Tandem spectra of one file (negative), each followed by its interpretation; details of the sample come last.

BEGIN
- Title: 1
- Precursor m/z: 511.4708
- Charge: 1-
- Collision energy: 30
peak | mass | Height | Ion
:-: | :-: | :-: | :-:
1 | 223.022 | 2 | 
2 | 232.924 | 5 | 
3 | 254.906 | 4 | 
4 | 255.232 | 100 | C16H31O2-
5 | 301.363 | 2 | 
6 | 441.316 | 2 | 
END
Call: Composition C32H63O4-; not identified further. Observed at 2.4 min.

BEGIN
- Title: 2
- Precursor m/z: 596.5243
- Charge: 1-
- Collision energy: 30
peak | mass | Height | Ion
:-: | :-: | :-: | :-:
1 | 72.107 | 3 | 
2 | 106.864 | 3 | 
3 | 237.221 | 27 | C16H29O-
4 | 254.249 | 5 | C16H32NO-
5 | 255.232 | 5 | C16H31O2-
6 | 263.237 | 12 | C18H31O-
7 | 269.774 | 3 | 
8 | 280.264 | 57 | C18H34NO-
9 | 296.257 | 3 | C18H34NO2-
10 | 504.477 | 3 | 
11 | 506.496 | 10 | 
12 | 536.503 | 100 | C34H66NO3- (loss of C2H4O2)
END
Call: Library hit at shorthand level: Cer 34:1;O2 | C34H67NO3 | [M+CH3COO]-. Sum composition; the individual chains are not resolved. Compound class: ceramide. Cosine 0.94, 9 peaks. Observed at 5.6 min.

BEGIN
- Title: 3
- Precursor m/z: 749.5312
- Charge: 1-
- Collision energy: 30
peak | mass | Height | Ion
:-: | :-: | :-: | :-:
1 | 78.958 | 3 | 
2 | 152.994 | 7 | C3H6O5P-
3 | 171.005 | 2 | 
4 | 269.248 | 100 | C17H33O2-
5 | 749.531 | 25 | C40H78O10P- precursor
END
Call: phosphatidylglycerol (or its isomer BMP); PG 17:0_17:0; C40H79O10P; [M-H]-. Observed at 5.1 min.

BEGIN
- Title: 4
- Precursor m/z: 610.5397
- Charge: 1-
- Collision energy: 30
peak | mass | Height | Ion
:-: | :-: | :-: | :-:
1 | 237.221 | 15 | C16H29O-
2 | 251.237 | 14 | C17H31O-
3 | 263.237 | 10 | C18H31O-
4 | 268.264 | 13 | C17H34NO-
5 | 269.248 | 9 | C17H33O2-
6 | 294.279 | 53 | C19H36NO-
7 | 310.274 | 8 | C19H36NO2-
8 | 502.502 | 6 | 
9 | 518.490 | 6 | 
10 | 520.510 | 9 | 
11 | 550.519 | 100 | C35H68NO3- (loss of C2H4O2)
END
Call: C35H69NO3, seen as [M+CH3COO]-: Cer 35:1;O2. (ceramide). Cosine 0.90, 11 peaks. Observed at 6.0 min.

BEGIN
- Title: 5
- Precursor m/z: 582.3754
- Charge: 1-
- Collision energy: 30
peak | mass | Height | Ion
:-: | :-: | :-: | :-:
1 | 78.957 | 3 | 
2 | 168.042 | 2 | C4H11NO4P-
3 | 224.068 | 10 | C7H15NO5P-
4 | 283.263 | 100 | C18H35O2-
5 | 508.339 | 46 | C25H51NO7P- (loss of C3H6O2)
END
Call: Lipid LPC 18:0 (C26H54NO7P, [M+CH3COO]-), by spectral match. Compound class: lysophosphatidylcholine. Observed at 2.2 min.

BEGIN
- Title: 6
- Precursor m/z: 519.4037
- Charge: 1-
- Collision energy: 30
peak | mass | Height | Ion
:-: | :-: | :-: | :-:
1 | 83.079 | 4 | 
2 | 133.905 | 4 | 
3 | 252.845 | 4 | 
4 | 299.352 | 5 | 
5 | 473.399 | 100 | C31H53O3- (loss of CH2O2)
6 | 473.473 | 7 | 
END
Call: Composition C32H55O5-; not identified further. Observed at 5.6 min.

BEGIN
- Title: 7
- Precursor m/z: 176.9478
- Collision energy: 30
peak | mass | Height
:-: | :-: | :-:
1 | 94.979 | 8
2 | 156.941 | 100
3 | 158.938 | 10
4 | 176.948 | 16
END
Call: Not annotated. Observed at 4.2 min.

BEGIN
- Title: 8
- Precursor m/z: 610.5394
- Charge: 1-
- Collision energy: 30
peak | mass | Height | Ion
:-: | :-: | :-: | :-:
1 | 203.199 | 4 | 
2 | 214.949 | 3 | 
3 | 237.222 | 13 | C16H29O-
4 | 251.236 | 17 | C17H31O-
5 | 263.237 | 9 | C18H31O-
6 | 268.265 | 11 | 
7 | 269.249 | 4 | 
8 | 294.279 | 55 | C19H36NO-
9 | 310.276 | 10 | 
10 | 502.495 | 5 | 
11 | 518.491 | 4 | C34H64NO2- (loss of C3H8O3)
12 | 520.512 | 6 | 
13 | 550.519 | 100 | C35H68NO3- (loss of C2H4O2)
14 | 605.716 | 3 | 
END
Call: [M+CH3COO]- of Cer 35:1;O2, C35H69NO3; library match, given at the level the spectrum supports. Belongs to ceramide. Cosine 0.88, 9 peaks. Observed at 6.0 min.

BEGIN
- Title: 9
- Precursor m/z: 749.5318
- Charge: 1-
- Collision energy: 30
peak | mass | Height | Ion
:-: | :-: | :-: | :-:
1 | 78.957 | 2 | 
2 | 152.994 | 7 | C3H6O5P-
3 | 269.248 | 100 | C17H33O2-
4 | 405.240 | 2 | 
5 | 749.532 | 35 | C40H78O10P- precursor
END
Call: [M-H]- of PG 17:0_17:0, C40H79O10P (rule-based lipid annotation). Observed at 5.2 min.

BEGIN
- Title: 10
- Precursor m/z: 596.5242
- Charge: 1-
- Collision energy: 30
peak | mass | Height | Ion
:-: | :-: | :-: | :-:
1 | 224.957 | 3 | 
2 | 237.221 | 7 | C16H29O-
3 | 251.238 | 12 | C17H31O-
4 | 263.238 | 5 | C18H31O-
5 | 268.263 | 11 | C17H34NO-
6 | 271.991 | 3 | 
7 | 294.279 | 48 | C19H36NO-
8 | 304.216 | 6 | 
9 | 323.306 | 3 | 
10 | 340.734 | 3 | 
11 | 518.487 | 4 | 
12 | 520.508 | 4 | 
13 | 550.518 | 100 | C35H68NO3- (loss of CH2O2)
END
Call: Tentative: Cer 35:1;O2 (C35H69NO3, [M+HCOO]-). Compound class: ceramide. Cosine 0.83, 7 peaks. Observed at 6.0 min.

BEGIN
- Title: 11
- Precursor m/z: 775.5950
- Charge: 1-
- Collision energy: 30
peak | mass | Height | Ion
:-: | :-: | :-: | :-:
1 | 77.950 | 4 | 
2 | 78.957 | 39 | 
3 | 168.042 | 43 | C4H11NO4P-
4 | 701.558 | 100 | C39H78N2O6P- (loss of C3H6O2)
END
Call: Likely formula C40H81N2O6P ([M+CH3COO]-, ion C42H84N2O8P-). Likely class: Sphingolipids. Observed at 5.1 min.

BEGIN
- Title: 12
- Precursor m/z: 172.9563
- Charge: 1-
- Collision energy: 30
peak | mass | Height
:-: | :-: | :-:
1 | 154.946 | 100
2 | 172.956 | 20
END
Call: Composition C7H3Cl2O-; not identified further. May be an in-source fragment. Observed at 1.8 min.

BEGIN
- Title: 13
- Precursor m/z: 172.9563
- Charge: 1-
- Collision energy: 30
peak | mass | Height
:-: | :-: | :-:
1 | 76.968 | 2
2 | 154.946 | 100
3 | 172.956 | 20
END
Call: Composition C7H3Cl2O-; not identified further. May be an in-source fragment. Observed at 1.9 min.

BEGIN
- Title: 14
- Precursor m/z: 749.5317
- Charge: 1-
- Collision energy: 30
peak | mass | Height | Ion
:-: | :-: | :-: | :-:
1 | 78.958 | 3 | 
2 | 152.994 | 6 | C3H6O5P-
3 | 171.005 | 2 | 
4 | 269.248 | 100 | C17H33O2-
5 | 497.286 | 2 | 
6 | 749.532 | 29 | C40H78O10P- precursor
END
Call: Head-group and chain ions give phosphatidylglycerol (or its isomer BMP): PG 17:0_17:0, C40H79O10P, [M-H]-. Observed at 5.1 min.

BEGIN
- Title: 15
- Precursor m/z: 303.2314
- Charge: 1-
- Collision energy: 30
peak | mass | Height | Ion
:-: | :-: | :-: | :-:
1 | 169.996 | 2 | 
2 | 205.192 | 2 | 
3 | 259.242 | 11 | C19H31- (loss of CO2)
4 | 303.232 | 100 | C20H31O2- precursor
END
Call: Likely formula C20H32O2 ([M-H]-, ion C20H31O2-). Observed at 2.0 min.

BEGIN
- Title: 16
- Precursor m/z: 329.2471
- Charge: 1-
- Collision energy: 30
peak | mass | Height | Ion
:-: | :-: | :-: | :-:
1 | 83.049 | 1 | 
2 | 231.211 | 2 | C17H27- (loss of C5H6O2)
3 | 251.200 | 2 | C16H27O2- (loss of C6H6)
4 | 285.257 | 10 | C21H33- (loss of CO2)
5 | 311.237 | 1 | C22H31O- (loss of H2O)
6 | 329.247 | 100 | C22H33O2- precursor
END
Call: Composition C22H33O2-; not identified further. Likely class: Fatty Acyls. Observed at 2.0 min.

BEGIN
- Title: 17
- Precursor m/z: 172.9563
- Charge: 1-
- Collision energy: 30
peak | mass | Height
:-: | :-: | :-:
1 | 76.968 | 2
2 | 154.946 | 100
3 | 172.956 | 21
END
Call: Composition C7H3Cl2O-; not identified further. May be an in-source fragment. Observed at 2.5 min.

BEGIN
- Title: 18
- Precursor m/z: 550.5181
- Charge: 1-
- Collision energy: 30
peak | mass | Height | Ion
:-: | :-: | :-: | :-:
1 | 86.936 | 2 | 
2 | 203.207 | 3 | 
3 | 237.222 | 29 | C16H29O-
4 | 251.237 | 30 | C17H31O-
5 | 263.238 | 17 | C18H31O-
6 | 266.248 | 4 | 
7 | 268.264 | 22 | C17H34NO-
8 | 269.249 | 16 | 
9 | 294.279 | 93 | C19H36NO-
10 | 310.274 | 13 | C19H36NO2-
11 | 502.499 | 8 | C34H64NO- (loss of CH4O2)
12 | 518.492 | 13 | C34H64NO2- (loss of CH4O)
13 | 520.508 | 16 | C34H66NO2- (loss of CH2O)
14 | 550.518 | 100 | C35H68NO3- precursor
END
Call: [M-H]- of Cer 35:1;O2, C35H69NO3; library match, given at the level the spectrum supports. Sum composition; the individual chains are not resolved. (ceramide). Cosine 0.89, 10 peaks. Observed at 6.1 min.

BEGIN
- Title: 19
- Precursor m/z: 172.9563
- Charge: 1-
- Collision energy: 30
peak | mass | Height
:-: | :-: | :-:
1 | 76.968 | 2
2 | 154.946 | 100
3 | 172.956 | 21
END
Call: Composition C7H3Cl2O-; not identified further. May be an in-source fragment. Observed at 2.3 min.

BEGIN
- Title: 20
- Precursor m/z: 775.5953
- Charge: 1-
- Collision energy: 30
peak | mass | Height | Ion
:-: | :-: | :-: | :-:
1 | 77.950 | 4 | 
2 | 78.957 | 43 | 
3 | 168.042 | 44 | C4H11NO4P-
4 | 701.558 | 100 | C39H78N2O6P- (loss of C3H6O2)
END
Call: Likely formula C40H81N2O6P ([M+CH3COO]-, ion C42H84N2O8P-). Likely class: Sphingolipids. Observed at 5.1 min.

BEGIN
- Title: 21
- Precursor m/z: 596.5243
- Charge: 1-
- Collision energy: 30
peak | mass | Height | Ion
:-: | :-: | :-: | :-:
1 | 251.235 | 7 | 
2 | 268.263 | 6 | C17H34NO-
3 | 294.279 | 35 | C19H36NO-
4 | 309.039 | 5 | 
5 | 520.512 | 6 | 
6 | 550.518 | 100 | C35H68NO3- (loss of CH2O2)
END
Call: Composition C36H70NO5-; not identified further. Likely class: Sphingolipids. Observed at 6.1 min.

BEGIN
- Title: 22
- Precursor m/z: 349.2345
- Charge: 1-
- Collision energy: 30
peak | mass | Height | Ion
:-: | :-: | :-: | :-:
1 | 198.825 | 2 | 
2 | 281.247 | 100 | C18H33O2- (loss of CHNaO2)
3 | 349.235 | 24 | 
END
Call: Composition C19H34NaO4-; not identified further. This ion alone may not settle the call. Observed at 2.6 min.

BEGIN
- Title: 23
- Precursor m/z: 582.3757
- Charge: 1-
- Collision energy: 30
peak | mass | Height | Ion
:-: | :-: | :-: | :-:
1 | 224.068 | 9 | C7H15NO5P-
2 | 283.263 | 100 | C18H35O2-
3 | 508.338 | 47 | C25H51NO7P- (loss of C3H6O2)
END
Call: Composition C28H57NO9P-; not identified further. Likely class: Glycerophospholipids. Observed at 2.1 min.

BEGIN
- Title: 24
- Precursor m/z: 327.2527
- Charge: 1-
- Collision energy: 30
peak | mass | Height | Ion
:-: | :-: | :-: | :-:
1 | 178.869 | 2 | 
2 | 204.106 | 3 | 
3 | 281.212 | 4 | 
4 | 281.247 | 100 | C18H33O2- (loss of CH2O2)
END
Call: Composition C19H35O4-; not identified further. Observed at 2.6 min.

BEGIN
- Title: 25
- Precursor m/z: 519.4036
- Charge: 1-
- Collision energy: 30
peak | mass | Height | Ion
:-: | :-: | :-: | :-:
1 | 201.782 | 14 | 
2 | 262.283 | 8 | 
3 | 317.044 | 8 | 
4 | 362.303 | 7 | 
5 | 473.397 | 100 | C31H53O3- (loss of CH2O2)
END
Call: Composition C32H55O5-; not identified further. Observed at 5.5 min.

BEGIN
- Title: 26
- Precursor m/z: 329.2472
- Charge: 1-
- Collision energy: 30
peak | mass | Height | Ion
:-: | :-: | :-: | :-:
1 | 71.012 | 1 | 
2 | 83.049 | 1 | 
3 | 163.074 | 1 | 
4 | 177.163 | 1 | 
5 | 183.140 | 1 | 
6 | 231.210 | 7 | C17H27- (loss of C5H6O2)
7 | 251.200 | 1 | C16H27O2- (loss of C6H6)
8 | 285.258 | 28 | C21H33- (loss of CO2)
9 | 322.358 | 1 | 
10 | 329.247 | 100 | C22H33O2- precursor
END
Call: Composition C22H33O2-; not identified further. Likely class: Fatty Acyls. Observed at 2.1 min.

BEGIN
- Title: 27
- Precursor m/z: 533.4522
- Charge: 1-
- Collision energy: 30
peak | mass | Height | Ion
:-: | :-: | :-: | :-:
1 | 254.905 | 8 | 
2 | 255.203 | 4 | 
3 | 255.232 | 100 | C16H31O2-
4 | 255.262 | 4 | 
5 | 312.076 | 2 | 
6 | 381.677 | 2 | 
7 | 533.453 | 34 | C32H62NaO4- precursor
END
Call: Composition C32H62NaO4-; not identified further. This ion alone may not settle the call. Observed at 2.4 min.

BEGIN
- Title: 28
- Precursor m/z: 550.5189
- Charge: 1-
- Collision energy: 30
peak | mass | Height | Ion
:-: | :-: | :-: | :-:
1 | 237.221 | 28 | C16H29O-
2 | 251.237 | 29 | C17H31O-
3 | 263.237 | 16 | C18H31O-
4 | 266.248 | 6 | 
5 | 267.268 | 3 | 
6 | 268.264 | 24 | C17H34NO-
7 | 269.248 | 13 | C17H33O2-
8 | 294.279 | 100 | C19H36NO-
9 | 310.274 | 14 | C19H36NO2-
10 | 502.497 | 12 | C34H64NO- (loss of CH4O2)
11 | 518.493 | 9 | C34H64NO2- (loss of CH4O)
12 | 520.508 | 15 | C34H66NO2- (loss of CH2O)
13 | 550.518 | 96 | C35H68NO3- precursor
END
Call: [M-H]- of Cer 35:1;O2, C35H69NO3; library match, given at the level the spectrum supports. Belongs to ceramide. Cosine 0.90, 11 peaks. Observed at 6.0 min.

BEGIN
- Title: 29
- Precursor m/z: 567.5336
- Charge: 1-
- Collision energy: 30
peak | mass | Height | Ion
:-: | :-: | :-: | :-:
1 | 232.231 | 12 | 
2 | 283.262 | 100 | C18H35O2-
3 | 434.365 | 15 | 
4 | 517.362 | 12 | 
END
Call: Composition C36H71O4-; not identified further. Observed at 3.2 min.

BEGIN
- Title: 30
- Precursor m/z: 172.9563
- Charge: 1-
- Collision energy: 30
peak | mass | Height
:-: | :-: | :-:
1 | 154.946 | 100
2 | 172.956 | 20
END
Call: Composition C7H3Cl2O-; not identified further. May be an in-source fragment. Observed at 2.6 min.

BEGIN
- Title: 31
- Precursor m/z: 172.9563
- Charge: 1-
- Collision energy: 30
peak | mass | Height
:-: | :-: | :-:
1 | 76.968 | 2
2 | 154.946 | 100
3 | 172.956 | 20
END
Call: Composition C7H3Cl2O-; not identified further. May be an in-source fragment. Observed at 2.3 min.

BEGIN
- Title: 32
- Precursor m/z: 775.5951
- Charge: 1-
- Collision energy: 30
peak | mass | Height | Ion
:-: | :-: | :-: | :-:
1 | 77.950 | 3 | 
2 | 78.958 | 35 | 
3 | 168.041 | 35 | C4H11NO4P-
4 | 701.558 | 100 | C39H78N2O6P- (loss of C3H6O2)
END
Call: Likely formula C40H81N2O6P ([M+CH3COO]-, ion C42H84N2O8P-). Likely class: Sphingolipids. Observed at 5.2 min.

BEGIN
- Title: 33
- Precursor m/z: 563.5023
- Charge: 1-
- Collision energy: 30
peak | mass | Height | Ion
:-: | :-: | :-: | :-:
1 | 281.247 | 100 | C18H33O2-
2 | 304.212 | 4 | 
END
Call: Composition C36H67O4-; not identified further. Observed at 2.6 min.

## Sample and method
Source: Homo sapiens
Mass spectrometer: Thermo Q Exactive Plus Orbitrap
This injection: material: jejunum lumen supernatant; time: time point 3; method: CSH, negative mode; factor: Time point 3
Study: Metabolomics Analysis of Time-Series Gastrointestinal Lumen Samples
